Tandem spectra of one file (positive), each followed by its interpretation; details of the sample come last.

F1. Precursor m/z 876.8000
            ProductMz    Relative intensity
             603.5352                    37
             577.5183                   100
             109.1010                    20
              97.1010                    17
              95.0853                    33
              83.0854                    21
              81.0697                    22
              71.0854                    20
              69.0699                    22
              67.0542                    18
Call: Lipid: TG 52:2 (C55H102O6, [M+NH4]+). Sum composition; the individual chains are not resolved. Retention 10.9 min.
Peaks:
603.5352 C39H71O4+
577.5183 C37H69O4+
109.1010 C8H13+
97.1010 C7H13+
95.0853 C7H11+
83.0854 C6H11+
81.0697 C6H9+
71.0854 C5H11+
69.0699 C5H9+
67.0542 C5H7+

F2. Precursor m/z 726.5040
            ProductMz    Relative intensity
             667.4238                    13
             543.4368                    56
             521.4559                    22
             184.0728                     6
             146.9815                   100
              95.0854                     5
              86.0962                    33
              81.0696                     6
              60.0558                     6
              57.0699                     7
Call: [M+Na]+ of PC 30:1, C38H74NO8P. Retention 11.1 min.
Peaks:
543.4368 C33H60NaO4+
521.4559 C33H61O4+
146.9815 C2H5NaO4P+
95.0854 C7H11+
86.0962 C5H12N+
81.0696 C6H9+
57.0699 C4H9+

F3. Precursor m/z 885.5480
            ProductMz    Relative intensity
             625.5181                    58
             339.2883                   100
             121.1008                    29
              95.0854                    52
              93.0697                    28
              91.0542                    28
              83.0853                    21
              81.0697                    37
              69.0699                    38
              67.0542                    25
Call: Ion C47H82O13P+, likely [M+H]+ of C47H81O13P; structure open. Retention 10.6 min.
Peaks:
625.5181 C41H69O4+
339.2883 C21H39O3+
121.1008 C9H13+
95.0854 C7H11+
93.0697 C7H9+
91.0542 C7H7+
83.0853 C6H11+
81.0697 C6H9+
69.0699 C5H9+
67.0542 C5H7+

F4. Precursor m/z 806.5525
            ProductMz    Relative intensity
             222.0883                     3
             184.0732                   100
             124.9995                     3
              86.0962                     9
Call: The ion is C42H81NO11P+. Retention 10.8 min.
Peaks:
184.0732 C5H15NO4P+
86.0962 C5H12N+

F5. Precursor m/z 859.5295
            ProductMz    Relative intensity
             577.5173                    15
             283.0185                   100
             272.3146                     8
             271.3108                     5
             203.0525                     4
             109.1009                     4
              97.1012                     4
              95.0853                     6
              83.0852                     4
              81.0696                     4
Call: Ion C43H81NaO13P+, likely [M+Na]+ of C43H81O13P; structure open. Retention 10.7 min.
Peaks:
283.0185 C6H13NaO9P+
95.0853 C7H11+
83.0852 C6H11+
81.0696 C6H9+

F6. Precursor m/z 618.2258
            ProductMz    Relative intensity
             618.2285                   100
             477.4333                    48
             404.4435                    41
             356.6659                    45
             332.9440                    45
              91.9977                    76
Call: Not annotated. Retention 10.9 min.

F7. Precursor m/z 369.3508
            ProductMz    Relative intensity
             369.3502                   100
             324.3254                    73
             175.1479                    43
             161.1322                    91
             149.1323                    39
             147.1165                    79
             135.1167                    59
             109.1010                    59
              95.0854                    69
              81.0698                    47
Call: The ion is C27H45+. Retention 11.1 min.
Peaks:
369.3502 C27H45+ precursor
175.1479 C13H19+
161.1322 C12H17+
149.1323 C11H17+
147.1165 C11H15+
135.1167 C10H15+
109.1010 C8H13+
95.0854 C7H11+
81.0698 C6H9+
Ranked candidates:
Cholesterol, CC(C)CCCC(C)C1CCC2C3CC=C4CC(O)CCC4(C)C3CCC12C as [M+H-H2O]+ 0.29
5-beta-cholestan-3-beta,6-beta-diol, CC(C)CCCC(C)C1CCC2C3CC(O)C4CC(O)CCC4(C)C3CCC12C as [M+H-2H2O]+ 0.10
CC(C)CCCC(C)C1CCC2C3CCC4CC(O)CC(O)C4(C)C3CCC12C as [M+H-2H2O]+ 0.05
5beta-cholestane-3alpha,7alpha-diol, CC(C)CCCC(C)C1CCC2C3C(O)CC4CC(O)CCC4(C)C3CCC12C as [M+H-2H2O]+ 0.04
5alpha-Hydroxycholesterol, CC(C)CCCC(C)C1CCC2C3CCC4(O)CC(O)CCC4(C)C3CCC12C as [M+H-2H2O]+ 0.03
other 0.49

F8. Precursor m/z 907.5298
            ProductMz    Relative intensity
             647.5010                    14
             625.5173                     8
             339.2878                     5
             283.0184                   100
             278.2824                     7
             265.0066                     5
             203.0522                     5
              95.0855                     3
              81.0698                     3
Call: Ion C47H81NaO13P+, likely [M+Na]+ of C47H81O13P; structure open. Retention 10.6 min.
Peaks:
339.2878 C21H39O3+
283.0184 C6H13NaO9P+
203.0522 C6H12NaO6+

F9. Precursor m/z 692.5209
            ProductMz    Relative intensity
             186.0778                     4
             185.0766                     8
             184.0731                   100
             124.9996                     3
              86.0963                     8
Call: [M+H]+ of PC 29:0, C37H74NO8P (rule-based lipid annotation). Retention 10.9 min.
Peaks:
184.0731 C5H15NO4P+
86.0963 C5H12N+

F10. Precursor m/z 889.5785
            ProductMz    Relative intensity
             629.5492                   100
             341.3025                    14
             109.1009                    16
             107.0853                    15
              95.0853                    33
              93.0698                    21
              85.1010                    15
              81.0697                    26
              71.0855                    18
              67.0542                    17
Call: Ion C47H86O13P+, likely [M+H]+ of C47H85O13P; structure open. Class: Glycerophospholipids. Retention 11.1 min.
Peaks:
629.5492 C41H73O4+
109.1009 C8H13+
107.0853 C8H11+
95.0853 C7H11+
93.0698 C7H9+
85.1010 C6H13+
81.0697 C6H9+
71.0855 C5H11+
67.0542 C5H7+

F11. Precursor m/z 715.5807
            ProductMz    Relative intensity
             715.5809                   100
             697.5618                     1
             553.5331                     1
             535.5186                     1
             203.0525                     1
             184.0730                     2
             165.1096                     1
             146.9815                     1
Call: Unknown. Retention 11.0 min.

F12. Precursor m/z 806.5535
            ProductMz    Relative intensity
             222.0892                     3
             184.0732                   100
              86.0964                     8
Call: The ion is C42H81NO11P+. Retention 10.7 min.
Peaks:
184.0732 C5H15NO4P+
86.0964 C5H12N+

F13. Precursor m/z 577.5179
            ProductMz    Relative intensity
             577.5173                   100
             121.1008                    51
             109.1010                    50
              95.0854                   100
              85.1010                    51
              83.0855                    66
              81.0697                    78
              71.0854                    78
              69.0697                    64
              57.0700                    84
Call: The ion is C37H69O4+. Retention 11.1 min.
Peaks:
577.5173 C37H69O4+ precursor
121.1008 C9H13+
109.1010 C8H13+
95.0854 C7H11+
85.1010 C6H13+
83.0855 C6H11+
81.0697 C6H9+
71.0854 C5H11+
69.0697 C5H9+
57.0700 C4H9+

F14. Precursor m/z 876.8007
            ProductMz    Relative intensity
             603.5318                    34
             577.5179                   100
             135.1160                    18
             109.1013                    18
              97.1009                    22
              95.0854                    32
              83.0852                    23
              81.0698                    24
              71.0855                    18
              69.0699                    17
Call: Level 3: TG 52:2 | C55H102O6 | [M+NH4]+. Retention 10.6 min.
Peaks:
603.5318 C39H71O4+
577.5179 C37H69O4+
135.1160 C10H15+
109.1013 C8H13+
97.1009 C7H13+
95.0854 C7H11+
83.0852 C6H11+
81.0698 C6H9+
71.0855 C5H11+
69.0699 C5H9+

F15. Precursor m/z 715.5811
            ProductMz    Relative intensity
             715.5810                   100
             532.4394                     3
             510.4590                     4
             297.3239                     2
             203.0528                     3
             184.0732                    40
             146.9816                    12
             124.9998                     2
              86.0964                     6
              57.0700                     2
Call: Unassigned. Retention 11.1 min.

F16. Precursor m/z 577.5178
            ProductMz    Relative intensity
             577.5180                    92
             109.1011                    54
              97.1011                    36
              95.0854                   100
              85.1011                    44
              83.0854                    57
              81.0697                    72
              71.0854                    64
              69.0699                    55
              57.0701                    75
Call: The ion is C37H69O4+. Retention 10.9 min.
Peaks:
577.5180 C37H69O4+ precursor
109.1011 C8H13+
97.1011 C7H13+
95.0854 C7H11+
85.1011 C6H13+
83.0854 C6H11+
81.0697 C6H9+
71.0854 C5H11+
69.0699 C5H9+
57.0701 C4H9+

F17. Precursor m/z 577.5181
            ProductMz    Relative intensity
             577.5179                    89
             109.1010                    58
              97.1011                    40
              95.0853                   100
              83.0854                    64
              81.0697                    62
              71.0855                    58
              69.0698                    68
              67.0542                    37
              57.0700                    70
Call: The ion is C37H69O4+. Retention 10.7 min.
Peaks:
577.5179 C37H69O4+ precursor
109.1010 C8H13+
97.1011 C7H13+
95.0853 C7H11+
83.0854 C6H11+
81.0697 C6H9+
71.0855 C5H11+
69.0698 C5H9+
67.0542 C5H7+
57.0700 C4H9+

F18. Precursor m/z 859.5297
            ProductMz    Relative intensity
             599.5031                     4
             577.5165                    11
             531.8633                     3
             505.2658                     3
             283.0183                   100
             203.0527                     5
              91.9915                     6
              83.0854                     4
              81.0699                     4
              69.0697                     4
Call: Ion C43H81NaO13P+, likely [M+Na]+ of C43H81O13P; structure open. Retention 10.8 min.
Peaks:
283.0183 C6H13NaO9P+
203.0527 C6H12NaO6+
83.0854 C6H11+

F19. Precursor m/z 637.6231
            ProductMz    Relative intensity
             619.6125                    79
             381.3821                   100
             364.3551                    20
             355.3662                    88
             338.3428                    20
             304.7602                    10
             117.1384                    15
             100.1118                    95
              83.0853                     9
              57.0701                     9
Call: Ion C40H81N2O3+, likely [M+H]+ of C40H80N2O3; structure open. Class: Fatty Acyls. Retention 10.6 min.
Peaks:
619.6125 C40H79N2O2+
381.3821 C24H49N2O+
117.1384 C6H17N2+
100.1118 C6H14N+
83.0853 C6H11+
57.0701 C4H9+

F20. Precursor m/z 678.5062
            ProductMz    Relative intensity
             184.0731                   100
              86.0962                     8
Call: Fragments are those of a phosphatidylcholine. Mass fits PC 28:0, C36H72NO8P, as [M+H]+. Sum composition; the individual chains are not resolved. Retention 10.7 min.
Peaks:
184.0731 C5H15NO4P+
86.0962 C5H12N+

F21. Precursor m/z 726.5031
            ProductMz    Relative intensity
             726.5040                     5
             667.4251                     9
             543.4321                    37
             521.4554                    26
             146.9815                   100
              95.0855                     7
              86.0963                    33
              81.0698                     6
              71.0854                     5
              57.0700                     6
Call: [M+Na]+ of PC 30:1, C38H74NO8P. Retention 10.8 min.
Peaks:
726.5040 C38H74NNaO8P+ precursor
521.4554 C33H61O4+
146.9815 C2H5NaO4P+
95.0855 C7H11+
86.0963 C5H12N+
81.0698 C6H9+
71.0854 C5H11+
57.0700 C4H9+

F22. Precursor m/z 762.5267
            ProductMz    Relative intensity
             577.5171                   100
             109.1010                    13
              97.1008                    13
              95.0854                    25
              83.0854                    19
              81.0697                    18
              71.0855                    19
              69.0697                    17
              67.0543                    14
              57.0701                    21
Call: phosphatidylserine; PS 34:1; C40H76NO10P; [M+H]+. Retention 10.9 min.
Peaks:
577.5171 C37H69O4+
109.1010 C8H13+
97.1008 C7H13+
95.0854 C7H11+
83.0854 C6H11+
81.0697 C6H9+
71.0855 C5H11+
69.0697 C5H9+
67.0543 C5H7+
57.0701 C4H9+

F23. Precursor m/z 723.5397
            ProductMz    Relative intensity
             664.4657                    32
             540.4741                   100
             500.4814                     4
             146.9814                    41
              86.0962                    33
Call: [M+Na]+ of SM 34:2;O2, C39H77N2O6P. Retention 10.8 min.
Peaks:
664.4657 C36H68NNaO6P+
540.4741 C34H63NNaO2+
500.4814 C34H62NO+
146.9814 C2H5NaO4P+
86.0962 C5H12N+

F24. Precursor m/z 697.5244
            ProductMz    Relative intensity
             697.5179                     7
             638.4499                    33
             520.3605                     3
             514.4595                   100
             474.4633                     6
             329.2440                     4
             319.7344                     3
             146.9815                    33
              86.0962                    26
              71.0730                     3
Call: [M+Na]+ of SM 32:1;O2, C37H75N2O6P. Retention 10.7 min.
Peaks:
697.5179 C37H75N2NaO6P+ precursor
638.4499 C34H66NNaO6P+
474.4633 C30H61NNaO+
146.9815 C2H5NaO4P+
86.0962 C5H12N+

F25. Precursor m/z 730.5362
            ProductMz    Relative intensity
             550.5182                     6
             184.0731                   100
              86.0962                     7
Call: Level 3: PC 32:2 | C40H76NO8P | [M+H]+. Retention 11.0 min.
Peaks:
550.5182 C35H68NO3+
184.0731 C5H15NO4P+
86.0962 C5H12N+

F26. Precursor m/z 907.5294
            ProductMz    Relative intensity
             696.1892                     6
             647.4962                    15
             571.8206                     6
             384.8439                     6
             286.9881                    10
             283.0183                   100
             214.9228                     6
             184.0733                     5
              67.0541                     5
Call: Ion C47H81NaO13P+, likely [M+Na]+ of C47H81O13P; structure open. Retention 10.7 min.
Peaks:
647.4962 C34H73NaO7P+
283.0183 C6H13NaO9P+
214.9228 C2O10P+
67.0541 C5H7+

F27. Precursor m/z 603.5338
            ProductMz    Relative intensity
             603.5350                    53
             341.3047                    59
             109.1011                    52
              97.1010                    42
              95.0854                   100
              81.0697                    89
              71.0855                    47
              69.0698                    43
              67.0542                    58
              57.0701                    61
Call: The ion is C39H71O4+. Retention 11.1 min.
Peaks:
603.5350 C39H71O4+ precursor
341.3047 C21H41O3+
109.1011 C8H13+
97.1010 C7H13+
95.0854 C7H11+
81.0697 C6H9+
71.0855 C5H11+
69.0698 C5H9+
67.0542 C5H7+
57.0701 C4H9+

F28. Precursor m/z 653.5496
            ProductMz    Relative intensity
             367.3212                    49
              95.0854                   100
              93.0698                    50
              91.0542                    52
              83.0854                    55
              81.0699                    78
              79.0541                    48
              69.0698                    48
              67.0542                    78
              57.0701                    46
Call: The ion is C43H73O4+. Retention 11.1 min.
Peaks:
367.3212 C23H43O3+
95.0854 C7H11+
93.0698 C7H9+
91.0542 C7H7+
83.0854 C6H11+
81.0699 C6H9+
79.0541 C6H7+
69.0698 C5H9+
67.0542 C5H7+
57.0701 C4H9+

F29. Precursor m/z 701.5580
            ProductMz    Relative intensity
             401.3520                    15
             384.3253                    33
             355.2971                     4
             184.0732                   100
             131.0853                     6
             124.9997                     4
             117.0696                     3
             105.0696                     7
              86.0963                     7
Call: Fragments are those of a sphingomyelin. Mass fits SM 34:2;O2, C39H77N2O6P, as [M+H]+. Only the total of carbons and double bonds is known. Retention 11.0 min.
Peaks:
384.3253 C26H42NO+
184.0732 C5H15NO4P+
131.0853 C10H11+
105.0696 C8H9+
86.0963 C5H12N+

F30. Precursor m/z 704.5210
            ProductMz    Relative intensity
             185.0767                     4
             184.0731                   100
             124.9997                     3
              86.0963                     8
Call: [M+H]+ of PC 30:1, C38H74NO8P (rule-based lipid annotation). Retention 10.8 min.
Peaks:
184.0731 C5H15NO4P+
86.0963 C5H12N+

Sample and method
Organism: Homo sapiens
Instrument: Thermo Q Exactive Orbitrap
Strain: A549
Method: reversed phase C18, positive mode
Treatment: 13C3 serine tracer
Material: lung cancer cells
Genotype: wild type
Time: 24 hours
Data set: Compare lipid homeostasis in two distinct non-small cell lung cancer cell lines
